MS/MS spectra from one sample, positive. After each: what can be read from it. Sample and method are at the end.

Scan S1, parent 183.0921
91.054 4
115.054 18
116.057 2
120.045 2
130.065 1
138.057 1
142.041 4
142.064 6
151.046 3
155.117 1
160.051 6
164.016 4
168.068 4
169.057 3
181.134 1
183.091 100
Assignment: Composition C12H11N2+; not identified further. Confidence 1.00. Eluted at 4.0 min.
Peak formulas, by exact mass: 91.054 = C7H7+ loss of C5H4N2; 115.054 = C9H7+ loss of C3H4N2; 130.065 = C9H8N+ loss of C3H3N; 142.064 = C10H8N+ loss of C2H3N; 168.068 = C11H8N2+•; 183.091 = C12H11N2+ precursor

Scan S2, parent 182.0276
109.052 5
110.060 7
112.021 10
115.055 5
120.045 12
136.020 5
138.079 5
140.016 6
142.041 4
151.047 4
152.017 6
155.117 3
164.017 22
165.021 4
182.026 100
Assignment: Composition C8H8NO2S+; not identified further. Confidence 1.00. Eluted at 4.8 min.
Peak formulas, by exact mass: 109.052 = C6H7NO+•; 110.060 = C6H8NO+ loss of C2OS; 112.021 = C5H6NS+ loss of C3H2O2; 120.045 = C7H6NO+ loss of CH2OS; 140.016 = C6H6NOS+ loss of C2H2O; 152.017 = C7H6NOS+ loss of CH2O; 164.017 = C8H6NOS+ loss of H2O; 182.026 = C8H8NO2S+ precursor
Chance of each structure for C8H7NO2S [M+H]+: O=C1CSc2cc(O)ccc2N1 (28%); 5-hydroxy-4H-1,4-benzothiazin-3-one, O=C1CSc2cccc(O)c2N1 (8%); 8-hydroxy-4H-1,4-benzothiazin-3-one, O=C1CSc2c(O)cccc2N1 (7%); something else (57%)

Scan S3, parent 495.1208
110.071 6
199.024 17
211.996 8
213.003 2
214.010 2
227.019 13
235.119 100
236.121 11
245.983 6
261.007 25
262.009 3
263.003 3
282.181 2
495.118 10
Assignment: No annotation. Eluted at 5.7 min.

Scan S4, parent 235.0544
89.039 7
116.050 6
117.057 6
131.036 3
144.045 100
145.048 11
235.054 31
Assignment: C11H11N2O2S+; most likely C11H10N2O2S as [M+H]+. No structure assigned. Confidence 0.94. Eluted at 6.0 min.
Peak formulas, by exact mass: 89.039 = C7H5+; 116.050 = C8H6N+; 144.045 = C9H6NO+ loss of C2H5NOS; 235.054 = C11H11N2O2S+ precursor

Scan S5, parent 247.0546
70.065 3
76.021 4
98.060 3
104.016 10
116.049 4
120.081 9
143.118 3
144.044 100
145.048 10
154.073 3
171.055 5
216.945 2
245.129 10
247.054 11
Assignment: Composition C12H11N2O2S+; not identified further. Confidence 0.96. Eluted at 6.3 min.
Peak formulas, by exact mass: 104.016 = C3H6NOS+; 116.049 = C8H6N+; 144.044 = C9H6NO+; 171.055 = C10H7N2O+ loss of C2H4OS; 247.054 = C12H11N2O2S+ precursor

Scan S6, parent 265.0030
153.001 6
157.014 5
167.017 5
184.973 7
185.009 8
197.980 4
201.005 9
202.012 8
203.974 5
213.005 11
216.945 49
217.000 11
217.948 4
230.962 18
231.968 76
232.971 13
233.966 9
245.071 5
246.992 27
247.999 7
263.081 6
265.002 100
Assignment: C9H13O3S3+; most likely C9H12O3S3 as [M+H]+. No structure assigned. Confidence 1.00. Eluted at 6.5 min.
Peak formulas, by exact mass: 157.014 = C7H9S2+; 167.017 = C8H7O2S+ loss of CH6OS2; 184.973 = C7H5O2S2+ loss of C2H8OS; 185.009 = C8H9OS2+ loss of CH4O2S; 201.005 = C8H9O2S2+ loss of CH4OS; 216.945 = C7H5O2S3+ loss of C2H8O; 231.968 = C8H8O2S3+•; 246.992 = C9H11O2S3+ loss of H2O; 265.002 = C9H13O3S3+ precursor

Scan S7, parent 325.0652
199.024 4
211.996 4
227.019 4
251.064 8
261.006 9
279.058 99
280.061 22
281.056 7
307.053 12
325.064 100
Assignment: Formula only (level 4): C11H14N2O8, [M+Na]+. Eluted at 7.5 min.
Peak formulas, by exact mass: 199.024 = C8H7O6+; 227.019 = C9H7O7+ loss of C2H7N2NaO; 251.064 = C9H12N2NaO5+ loss of C2H2O3; 279.058 = C10H12N2NaO6+ loss of CH2O2; 307.053 = C11H12N2NaO7+ loss of H2O; 325.064 = C11H14N2NaO8+ precursor

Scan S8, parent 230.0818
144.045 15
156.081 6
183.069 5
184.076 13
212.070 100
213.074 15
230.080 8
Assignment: C13H12NO3+; most likely C13H11NO3 as [M+H]+. No structure assigned. Confidence 0.95. Eluted at 7.6 min.
Peak formulas, by exact mass: 144.045 = C9H6NO+ loss of C4H6O2; 156.081 = C11H10N+ loss of C2H2O3; 184.076 = C12H10NO+ loss of CH2O2; 212.070 = C13H10NO2+ loss of H2O; 230.080 = C13H12NO3+ precursor
Chance of each structure for C13H11NO3 [M+H]+: 5-anilino-2-hydroxybenzoic acid, O=C(O)c1cc(Nc2ccccc2)ccc1O (15%); 6-hydroxy-7a-pyridin-2-yl-6,7-dihydro-1-benzofuran-2-one, O=C1C=C2C=CC(O)CC2(c2ccccn2)O1 (5%); O=C(O)c1cccc2c(=O)c3c([nH]c12)CCC3 (3%); something else (77%)

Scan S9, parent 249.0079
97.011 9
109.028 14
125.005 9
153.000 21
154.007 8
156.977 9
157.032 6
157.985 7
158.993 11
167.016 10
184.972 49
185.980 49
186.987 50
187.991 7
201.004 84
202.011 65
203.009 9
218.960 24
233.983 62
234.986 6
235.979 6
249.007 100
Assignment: C9H13O2S3+; most likely C9H12O2S3 as [M+H]+. No structure assigned. Confidence 1.00. Eluted at 8.1 min.
Peak formulas, by exact mass: 97.011 = C5H5S+; 109.028 = C6H5O2+; 125.005 = C6H5OS+; 153.000 = C7H5O2S+ loss of C2H8S2; 156.977 = C6H5OS2+ loss of C3H8OS; 157.032 = C7H9O2S+ loss of C2H4S2; 158.993 = C6H7OS2+ loss of C3H6OS; 167.016 = C8H7O2S+ loss of CH6S2; 184.972 = C7H5O2S2+ loss of C2H8S; 185.980 = C7H6O2S2+•; 186.987 = C7H7O2S2+ loss of C2H6S; 201.004 = C8H9O2S2+ loss of CH4S; 202.011 = C8H10O2S2+•; 218.960 = C7H7O2S3+ loss of C2H6; 233.983 = C8H10O2S3+•; 249.007 = C9H13O2S3+ precursor
Chance of each structure for C9H12O2S3 [M+H]+: CSc1cc(O)c(SC)c(SC)c1O (30%); CSc1c(O)cc(O)c(SC)c1SC (in silico) (5%); CSc1cc(O)c(O)c(SC)c1SC (in silico) (3%); something else (62%)

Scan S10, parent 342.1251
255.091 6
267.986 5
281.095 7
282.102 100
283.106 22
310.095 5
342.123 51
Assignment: C21H16N3O2+; most likely C21H15N3O2 as [M+H]+. No structure assigned. Confidence 0.96. Eluted at 8.5 min.
Peak formulas, by exact mass: 255.091 = C18H11N2+ loss of C3H5NO2; 282.102 = C19H12N3+ loss of C2H4O2; 342.123 = C21H16N3O2+ precursor
Chance of each structure for C21H15N3O2 [M+H]+: COC(=O)c1cc2c([nH]c3ccccc32)c(-c2c[nH]c3ccccc23)n1 (45%); COC(=O)c1cc2c([nH]c3ccccc32)c(-c2cc3ccccc3[nH]2)n1 (17%); something else (38%)

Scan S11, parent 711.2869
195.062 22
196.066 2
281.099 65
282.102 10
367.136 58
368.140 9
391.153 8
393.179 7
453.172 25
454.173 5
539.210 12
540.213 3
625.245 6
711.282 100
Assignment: Composition C32H48NaO16+; not identified further. Confidence 0.99. Eluted at 11.3 min.
Peak formulas, by exact mass: 195.062 = C8H12NaO4+; 281.099 = C12H18NaO6+; 367.136 = C16H24NaO8+; 453.172 = C20H30NaO10+; 625.245 = C28H42NaO14+ loss of C4H6O2; 711.282 = C32H48NaO16+ precursor

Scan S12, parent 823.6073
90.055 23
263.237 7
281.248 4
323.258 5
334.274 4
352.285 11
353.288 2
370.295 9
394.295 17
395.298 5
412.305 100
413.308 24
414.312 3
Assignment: Composition C46H83N2O10+; not identified further. Confidence 0.92. Eluted at 12.3 min.
Peak formulas, by exact mass: 90.055 = C3H8NO2+; 263.237 = C18H31O+; 323.258 = C20H35O3+; 352.285 = C21H38NO3+; 370.295 = C21H40NO4+; 394.295 = C23H40NO4+; 412.305 = C23H42NO5+

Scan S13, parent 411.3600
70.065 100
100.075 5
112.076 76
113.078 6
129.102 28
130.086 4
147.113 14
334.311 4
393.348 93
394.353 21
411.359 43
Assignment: C24H47N2O3+; most likely C24H46N2O3 as [M+H]+. No structure assigned. Confidence 0.72. Eluted at 13.1 min.
Peak formulas, by exact mass: 70.065 = C4H8N+; 100.075 = C5H10NO+; 112.076 = C6H10NO+; 129.102 = C6H13N2O+; 147.113 = C6H15N2O2+; 334.311 = C22H40NO+ loss of C2H7NO2; 393.348 = C24H45N2O2+ loss of H2O; 411.359 = C24H47N2O3+ precursor

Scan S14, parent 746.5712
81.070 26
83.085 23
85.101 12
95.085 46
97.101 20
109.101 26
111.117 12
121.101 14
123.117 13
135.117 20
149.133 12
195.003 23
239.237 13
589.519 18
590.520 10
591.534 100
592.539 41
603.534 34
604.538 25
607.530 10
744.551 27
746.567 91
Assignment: Composition C41H81NO8P+; not identified further. Confidence 0.98. Eluted at 17.3 min.
Peak formulas, by exact mass: 81.070 = C6H9+; 83.085 = C6H11+; 85.101 = C6H13+; 95.085 = C7H11+; 97.101 = C7H13+; 109.101 = C8H13+; 111.117 = C8H15+; 121.101 = C9H13+; 123.117 = C9H15+; 135.117 = C10H15+; 149.133 = C11H17+; 239.237 = C16H31O+; 589.519 = C38H69O4+; 591.534 = C38H71O4+; 603.534 = C39H71O4+; 607.530 = C38H71O5+; 746.567 = C41H81NO8P+ precursor

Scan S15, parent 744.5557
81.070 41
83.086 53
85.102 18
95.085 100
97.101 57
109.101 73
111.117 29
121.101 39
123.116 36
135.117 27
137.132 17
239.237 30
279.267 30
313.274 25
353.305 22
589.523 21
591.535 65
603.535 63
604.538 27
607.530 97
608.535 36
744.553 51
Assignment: Level 3: PE 36:2 | C41H78NO8P | [M+H]+. Eluted at 18.5 min.
Peak formulas, by exact mass: 81.070 = C6H9+; 83.086 = C6H11+; 85.102 = C6H13+; 95.085 = C7H11+; 97.101 = C7H13+; 109.101 = C8H13+; 111.117 = C8H15+; 121.101 = C9H13+; 123.116 = C9H15+; 135.117 = C10H15+; 137.132 = C10H17+; 239.237 = C16H31O+; 279.267 = C19H35O+; 313.274 = C19H37O3+; 353.305 = C22H41O3+; 591.535 = C38H71O4+; 603.535 = C39H71O4+; 607.530 = C38H71O5+; 744.553 = C41H79NO8P+ precursor

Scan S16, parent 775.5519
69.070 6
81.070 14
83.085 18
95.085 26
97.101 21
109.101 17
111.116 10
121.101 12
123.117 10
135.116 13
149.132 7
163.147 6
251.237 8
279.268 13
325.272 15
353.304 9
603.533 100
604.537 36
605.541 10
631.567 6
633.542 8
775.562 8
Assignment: C42H80O10P+; most likely C42H79O10P as [M+H]+. No structure assigned. Confidence 0.98. Eluted at 19.0 min.
Peak formulas, by exact mass: 69.070 = C5H9+; 81.070 = C6H9+; 83.085 = C6H11+; 95.085 = C7H11+; 97.101 = C7H13+; 109.101 = C8H13+; 111.116 = C8H15+; 121.101 = C9H13+; 123.117 = C9H15+; 135.116 = C10H15+; 149.132 = C11H17+; 163.147 = C12H19+; 251.237 = C17H31O+; 279.268 = C19H35O+; 325.272 = C20H37O3+; 353.304 = C22H41O3+; 603.533 = C39H71O4+; 631.567 = C41H75O4+; 633.542 = C40H73O5+

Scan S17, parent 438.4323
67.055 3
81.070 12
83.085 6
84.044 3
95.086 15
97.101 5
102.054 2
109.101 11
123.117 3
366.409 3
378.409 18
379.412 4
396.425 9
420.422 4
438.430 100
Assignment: Best ion formula, uncertain: C28H56NO2+. Another ion of the same compound would help confirm this. Confidence 0.76. Eluted at 19.2 min.
Peak formulas, by exact mass: 67.055 = C5H7+; 81.070 = C6H9+; 83.085 = C6H11+; 84.044 = C4H6NO+; 95.086 = C7H11+; 97.101 = C7H13+; 102.054 = C4H8NO2+; 109.101 = C8H13+; 123.117 = C9H15+; 366.409 = C25H52N+ loss of C3H4O2; 378.409 = C26H52N+ loss of C2H4O2; 438.430 = C28H56NO2+ precursor

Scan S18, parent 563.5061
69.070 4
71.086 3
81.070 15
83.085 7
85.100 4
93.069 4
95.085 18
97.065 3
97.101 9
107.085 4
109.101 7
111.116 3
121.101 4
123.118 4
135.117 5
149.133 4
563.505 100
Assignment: C36H67O4+; most likely C36H68O5 as [M+H-H2O]+. No structure assigned. Class: Glycerolipids. Confidence 0.90. Eluted at 19.3 min.
Peak formulas, by exact mass: 69.070 = C5H9+; 71.086 = C5H11+; 81.070 = C6H9+; 83.085 = C6H11+; 85.100 = C6H13+; 93.069 = C7H9+; 95.085 = C7H11+; 97.065 = C6H9O+; 97.101 = C7H13+; 107.085 = C8H11+; 109.101 = C8H13+; 111.116 = C8H15+; 121.101 = C9H13+; 135.117 = C10H15+; 149.133 = C11H17+; 563.505 = C36H67O4+ precursor

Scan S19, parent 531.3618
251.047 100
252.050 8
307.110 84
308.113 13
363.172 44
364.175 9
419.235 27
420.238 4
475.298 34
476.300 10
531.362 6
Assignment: C32H52O4P+; most likely C32H51O4P as [M+H]+. No structure assigned. Confidence 0.96. Eluted at 19.4 min.
Peak formulas, by exact mass: 251.047 = C12H12O4P+; 307.110 = C16H20O4P+; 363.172 = C20H28O4P+; 419.235 = C24H36O4P+; 475.298 = C28H44O4P+ loss of C4H8; 531.362 = C32H52O4P+ precursor
Chance of each structure for C32H51O4P [M+H]+: CCCCOP(=O)(Oc1ccc(C(C)(C)C)cc1C(C)(C)C)Oc1ccc(C(C)(C)C)cc1C(C)(C)C (in silico) (16%); something else (84%)

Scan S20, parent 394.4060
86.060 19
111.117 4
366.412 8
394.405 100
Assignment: Composition C26H52NO+; not identified further. Confidence 0.95. Eluted at 19.7 min.
Peak formulas, by exact mass: 86.060 = C4H8NO+; 111.117 = C8H15+; 394.405 = C26H52NO+ precursor
Chance of each structure for C26H51NO [M+H]+: 1-docosylpyrrolidin-2-one, CCCCCCCCCCCCCCCCCCCCCCN1CCCC1=O (24%); something else (76%)

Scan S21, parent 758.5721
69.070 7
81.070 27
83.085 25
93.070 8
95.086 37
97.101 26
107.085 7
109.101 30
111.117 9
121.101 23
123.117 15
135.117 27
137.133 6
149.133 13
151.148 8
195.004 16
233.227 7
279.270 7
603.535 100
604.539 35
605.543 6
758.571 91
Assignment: Composition C42H81NO8P+; not identified further. Confidence 0.99. Eluted at 22.8 min.
Peak formulas, by exact mass: 69.070 = C5H9+; 81.070 = C6H9+; 83.085 = C6H11+; 93.070 = C7H9+; 95.086 = C7H11+; 97.101 = C7H13+; 107.085 = C8H11+; 109.101 = C8H13+; 111.117 = C8H15+; 121.101 = C9H13+; 123.117 = C9H15+; 135.117 = C10H15+; 137.133 = C10H17+; 149.133 = C11H17+; 151.148 = C11H19+; 195.004 = C5H8O6P+; 603.535 = C39H71O4+; 758.571 = C42H81NO8P+ precursor

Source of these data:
Species: Burkholderia
Instrument: impact
Extract: ethyl acetate
Medium: LB
Strain: Burkholderia cenocepacia J2315
Genotype: wild type
Title: Burkholderia trimethoprim LB
Repository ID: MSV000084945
